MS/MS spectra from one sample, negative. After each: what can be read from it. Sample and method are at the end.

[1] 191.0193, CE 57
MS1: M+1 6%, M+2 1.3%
(111.008 999) C5H3O3- (loss of CH4O4);
(87.008 460) C3H3O3- (loss of C3H4O4);
(85.029 239) C4H5O2- (loss of C2H2O5);
(102.948 223);
(191.019 223) precursor;
(146.938 93);
(129.018 75) C5H5O4- (loss of CH2O3);
(57.034 54) C3H5O- (loss of C3H2O6);
(87.924 42);
(173.009 24) C6H5O6- (loss of H2O);
(111.032 18);
(67.018 17);
(123.946 16);
(130.998 13);
(154.997 12);
(58.958 11)
Interpretation: Neutral formula C6H8O7 ([M-H]-); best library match Citric acid, SMILES O=C(O)CC(O)(CC(=O)O)C(=O)O. Isomers are not excluded. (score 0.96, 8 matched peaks). Elutes at 202 s.

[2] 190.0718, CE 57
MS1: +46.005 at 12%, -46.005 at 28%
(146.045 999) C5H8NO4- (loss of C2H4O);
(102.055 610) C4H8NO2- (loss of C3H4O3);
(190.071 400) precursor;
(170.129 300)
Interpretation: Composition C7H12NO5-; not identified further. Elutes at 187 s.

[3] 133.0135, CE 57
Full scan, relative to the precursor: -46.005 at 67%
(115.003 999) C4H3O4- (loss of H2O);
(71.013 953) C3H3O2- (loss of CH2O3);
(133.013 339) precursor;
(94.980 316);
(67.077 263)
Interpretation: Composition C4H5O5-; not identified further. Elutes at 186 s.

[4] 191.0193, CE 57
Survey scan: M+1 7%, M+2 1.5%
(111.008 999) C5H3O3- (loss of CH4O4);
(87.008 482) C3H3O3- (loss of C3H4O4);
(102.948 297);
(85.029 259) C4H5O2- (loss of C2H2O5);
(191.019 233) precursor;
(146.938 83);
(129.018 65) C5H5O4- (loss of CH2O3);
(87.924 54);
(57.034 53) C3H5O- (loss of C3H2O6);
(173.009 26) C6H5O6- (loss of H2O);
(123.946 24);
(111.031 22);
(67.018 21);
(58.958 17);
(103.920 14);
(163.970 11)
Interpretation: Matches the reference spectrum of Citric acid. Formula C6H8O7, ion [M-H]-, structure C(C(=O)O)C(O)(CC(=O)O)C(=O)O. A positional isomer or stereoisomer could give the same spectrum. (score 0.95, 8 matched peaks). Elutes at 214 s.

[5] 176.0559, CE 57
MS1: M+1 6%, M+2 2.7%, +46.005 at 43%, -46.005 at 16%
(132.030 999) C4H6NO4- (loss of C2H4O);
(95.975 879);
(114.055 794) C5H8NO2- (loss of CH2O3);
(176.056 692) precursor;
(102.055 588) C4H8NO2- (loss of C2H2O3);
(146.046 543) C5H8NO4- (loss of CH2O);
(90.956 393);
(102.967 375);
(88.039 363) C3H6NO2- (loss of C3H4O3)
Interpretation: Composition C6H10NO5-; not identified further. Elutes at 183 s.

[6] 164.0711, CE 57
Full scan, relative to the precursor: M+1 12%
(147.045 999) C9H7O2- (loss of NH3);
(164.071 835) precursor;
(72.008 404) C2H2NO2- (loss of C7H8);
(61.987 122);
(161.901 115);
(76.035 109)
Interpretation: Composition C9H10NO2-; not identified further. Elutes at 212 s.

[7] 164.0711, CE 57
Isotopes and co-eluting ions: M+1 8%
(147.045 999) C9H7O2- (loss of NH3);
(164.071 824) precursor;
(72.008 412) C2H2NO2- (loss of C7H8);
(61.988 118);
(144.048 109)
Interpretation: Composition C9H10NO2-; not identified further. Elutes at 208 s.

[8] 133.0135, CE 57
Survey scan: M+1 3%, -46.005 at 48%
(115.003 999) C4H3O4- (loss of H2O);
(71.013 587) C3H3O2- (loss of CH2O3);
(133.013 240) precursor;
(72.992 203) C2HO3- (loss of C2H4O2);
(114.111 171);
(99.972 168);
(125.984 157);
(115.920 150);
(83.039 136)
Interpretation: Composition C4H5O5-; not identified further. Elutes at 181 s.

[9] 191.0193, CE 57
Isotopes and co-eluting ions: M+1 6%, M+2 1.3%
(111.008 999) C5H3O3- (loss of CH4O4);
(87.008 388) C3H3O3- (loss of C3H4O4);
(102.948 255);
(85.029 228) C4H5O2- (loss of C2H2O5);
(191.019 205) precursor;
(146.938 89);
(87.924 65);
(57.034 63) C3H5O- (loss of C3H2O6);
(129.019 61) C5H5O4- (loss of CH2O3);
(173.009 28) C6H5O6- (loss of H2O);
(58.958 21);
(111.031 18);
(67.018 16);
(123.946 12);
(130.997 11);
(79.109 10)
Interpretation: Neutral formula C6H8O7 ([M-H]-); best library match Citric acid, SMILES O=C(O)CC(O)(CC(=O)O)C(=O)O. No standard was run, so an isomer is possible. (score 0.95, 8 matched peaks). Elutes at 218 s.

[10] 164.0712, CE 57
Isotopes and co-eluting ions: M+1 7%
(147.045 999) C9H7O2- (loss of NH3);
(164.071 509) precursor;
(72.008 215) C2H2NO2- (loss of C7H8);
(157.932 106);
(155.114 100)
Interpretation: Ion C9H10NO2-, likely [M-H]- of C9H11NO2; structure open. Elutes at 203 s.
Chance of each structure for C9H11NO2 [M-H]-: Phenylalanine, NC(Cc1ccccc1)C(=O)O: 0.41; something else: 0.59

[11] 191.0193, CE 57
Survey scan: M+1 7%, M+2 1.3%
(111.008 999) C5H3O3- (loss of CH4O4);
(87.008 429) C3H3O3- (loss of C3H4O4);
(85.029 262) C4H5O2- (loss of C2H2O5);
(191.019 209) precursor;
(102.948 116);
(57.034 60) C3H5O- (loss of C3H2O6);
(129.019 56) C5H5O4- (loss of CH2O3);
(146.939 44);
(110.986 25);
(173.009 25) C6H5O6- (loss of H2O);
(87.925 23);
(67.018 19);
(154.998 17);
(58.958 16);
(55.012 10)
Interpretation: C6H8O7, seen as [M-H]-. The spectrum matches Citric acid, O=C(O)CC(O)(CC(=O)O)C(=O)O (MSI level 2). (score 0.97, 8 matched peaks). Elutes at 193 s.

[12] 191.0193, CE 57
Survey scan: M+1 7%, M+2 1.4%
(111.008 999) C5H3O3- (loss of CH4O4);
(87.008 419) C3H3O3- (loss of C3H4O4);
(85.029 266) C4H5O2- (loss of C2H2O5);
(102.948 193);
(191.019 181) precursor;
(146.938 71);
(129.018 66) C5H5O4- (loss of CH2O3);
(57.034 56) C3H5O- (loss of C3H2O6);
(87.925 34);
(173.009 25) C6H5O6- (loss of H2O);
(123.946 17);
(110.984 16);
(130.997 14);
(103.919 12);
(58.958 11);
(78.958 11)
Interpretation: [M-H]- of Citric acid (C6H8O7); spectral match. O=C(O)CC(O)(CC(=O)O)C(=O)O. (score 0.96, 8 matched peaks). Elutes at 222 s.

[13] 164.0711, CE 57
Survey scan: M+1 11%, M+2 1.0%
(147.044 999) C9H7O2- (loss of NH3);
(164.071 702) precursor;
(72.008 244) C2H2NO2- (loss of C7H8);
(61.988 141);
(58.968 86)
Interpretation: Composition C9H10NO2-; not identified further. Elutes at 225 s.

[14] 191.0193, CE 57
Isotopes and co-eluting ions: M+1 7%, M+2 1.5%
(111.008 999) C5H3O3- (loss of CH4O4);
(87.008 471) C3H3O3- (loss of C3H4O4);
(85.029 269) C4H5O2- (loss of C2H2O5);
(191.019 201) precursor;
(102.948 199);
(129.019 58) C5H5O4- (loss of CH2O3);
(146.938 57);
(57.034 56) C3H5O- (loss of C3H2O6);
(87.925 33);
(173.009 27) C6H5O6- (loss of H2O);
(111.028 20);
(67.018 19);
(110.984 16);
(58.958 12);
(147.855 11);
(154.998 10)
Interpretation: Level 2: Citric acid | C6H8O7 | [M-H]- | C(C(=O)O)C(O)(CC(=O)O)C(=O)O. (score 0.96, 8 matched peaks). Elutes at 197 s.

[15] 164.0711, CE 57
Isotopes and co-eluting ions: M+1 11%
(147.044 999) C9H7O2- (loss of NH3);
(164.071 633) precursor;
(72.008 338) C2H2NO2- (loss of C7H8);
(114.150 136);
(107.906 105)
Interpretation: Ion C9H10NO2-, likely [M-H]- of C9H11NO2; structure open. Elutes at 191 s.
Chance of each structure for C9H11NO2 [M-H]-: Phenylalanine, NC(Cc1ccccc1)C(=O)O: 0.39; something else: 0.61

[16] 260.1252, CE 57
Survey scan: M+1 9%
(260.125 999) precursor;
(145.097 681) C6H13N2O2- (loss of C4H5NO3);
(144.113 520) C6H14N3O- (loss of C4H4O4);
(242.115 319) C10H16N3O4- (loss of H2O);
(225.088 193) C10H13N2O4- (loss of H2O + NH3);
(216.135 175) C9H18N3O3- (loss of CO2);
(230.126 145);
(115.003 112) C4H3O4- (loss of C6H15N3O);
(71.013 100) C3H3O2- (loss of C7H15N3O3);
(113.035 93) C4H5N2O2- (loss of C6H13NO3);
(211.771 91)
Interpretation: Ion C10H18N3O5-, likely [M-H]- of C10H19N3O5; structure open. Elutes at 182 s.
Chance of each structure for C10H19N3O5 [M-H]-: Alpha-Aspartyl-lysine, NCCCCC(NC(=O)C(N)CC(=O)O)C(=O)O: 0.30; H-Lys-Asp-OH, NCCCCC(N)C(=O)NC(CC(=O)O)C(=O)O: 0.06; NC(CCCCNC(=O)C(N)CC(=O)O)C(=O)O: 0.05; something else: 0.59

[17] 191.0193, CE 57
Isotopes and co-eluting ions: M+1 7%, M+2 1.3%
(111.008 999) C5H3O3- (loss of CH4O4);
(87.008 450) C3H3O3- (loss of C3H4O4);
(85.029 253) C4H5O2- (loss of C2H2O5);
(191.019 201) precursor;
(102.948 177);
(129.018 77) C5H5O4- (loss of CH2O3);
(146.938 58);
(57.034 55) C3H5O- (loss of C3H2O6);
(87.924 35);
(173.009 29) C6H5O6- (loss of H2O);
(111.030 24);
(123.946 16);
(67.018 14);
(147.030 11);
(130.997 11);
(103.919 10)
Interpretation: C6H8O7, seen as [M-H]-. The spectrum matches Citric acid, O=C(O)CC(O)(CC(=O)O)C(=O)O (MSI level 2). Regioisomers cannot be ruled out by MS2. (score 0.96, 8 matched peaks). Elutes at 227 s.

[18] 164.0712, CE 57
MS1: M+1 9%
(147.044 999) C9H7O2- (loss of NH3);
(164.071 728) precursor;
(72.008 279) C2H2NO2- (loss of C7H8);
(116.928 148);
(61.988 121);
(109.117 98)
Interpretation: Composition C9H10NO2-; not identified further. Elutes at 216 s.

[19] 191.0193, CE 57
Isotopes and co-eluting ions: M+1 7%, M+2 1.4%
(111.008 999) C5H3O3- (loss of CH4O4);
(87.008 463) C3H3O3- (loss of C3H4O4);
(85.029 273) C4H5O2- (loss of C2H2O5);
(102.948 238);
(191.019 201) precursor;
(146.938 72);
(129.018 60) C5H5O4- (loss of CH2O3);
(57.034 55) C3H5O- (loss of C3H2O6);
(87.924 40);
(173.008 28) C6H5O6- (loss of H2O);
(110.985 18);
(58.958 17);
(67.018 15);
(103.919 14);
(123.946 12);
(111.034 11)
Interpretation: [M-H]- of Citric acid (C6H8O7); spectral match. O=C(O)CC(O)(CC(=O)O)C(=O)O Isomers are not excluded. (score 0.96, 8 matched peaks). Elutes at 206 s.

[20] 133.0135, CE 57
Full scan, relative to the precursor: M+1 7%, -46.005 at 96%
(115.002 999) C4H3O4- (loss of H2O);
(71.013 555) C3H3O2- (loss of CH2O3);
(133.014 493) precursor;
(130.975 458)
Interpretation: Composition C4H5O5-; not identified further. Elutes at 195 s.

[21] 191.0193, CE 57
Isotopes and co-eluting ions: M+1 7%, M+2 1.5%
(111.008 999) C5H3O3- (loss of CH4O4);
(87.008 470) C3H3O3- (loss of C3H4O4);
(85.029 260) C4H5O2- (loss of C2H2O5);
(191.019 180) precursor;
(129.019 61) C5H5O4- (loss of CH2O3);
(57.034 56) C3H5O- (loss of C3H2O6);
(173.008 31) C6H5O6- (loss of H2O);
(102.948 27);
(111.029 19);
(110.983 15);
(67.018 14)
Interpretation: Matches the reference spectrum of Citric acid. Formula C6H8O7, ion [M-H]-, structure O=C(O)CC(O)(CC(=O)O)C(=O)O. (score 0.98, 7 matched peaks). Elutes at 186 s.

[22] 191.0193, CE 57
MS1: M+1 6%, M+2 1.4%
(111.008 999) C5H3O3- (loss of CH4O4);
(87.008 447) C3H3O3- (loss of C3H4O4);
(85.029 264) C4H5O2- (loss of C2H2O5);
(102.948 262);
(191.019 223) precursor;
(146.938 90);
(129.018 60) C5H5O4- (loss of CH2O3);
(57.034 52) C3H5O- (loss of C3H2O6);
(87.924 43);
(173.008 32) C6H5O6- (loss of H2O);
(67.018 21);
(111.031 20);
(123.946 12);
(103.919 12);
(59.013 11)
Interpretation: Citric acid, C6H8O7, [M-H]-, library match (level 2). SMILES O=C(O)CC(O)(CC(=O)O)C(=O)O. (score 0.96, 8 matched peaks). Elutes at 210 s.

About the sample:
Mass spectrometer: Thermo Q Exactive HF hybrid Orbitrap
Study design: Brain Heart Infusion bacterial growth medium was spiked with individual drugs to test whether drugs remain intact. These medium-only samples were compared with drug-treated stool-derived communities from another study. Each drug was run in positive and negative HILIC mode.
Material: bacterial growth medium
Dose: 20 µM
Medium: Brain Heart Infusion
Treatment: Mirtazapine
Run type: medium control
Dataset: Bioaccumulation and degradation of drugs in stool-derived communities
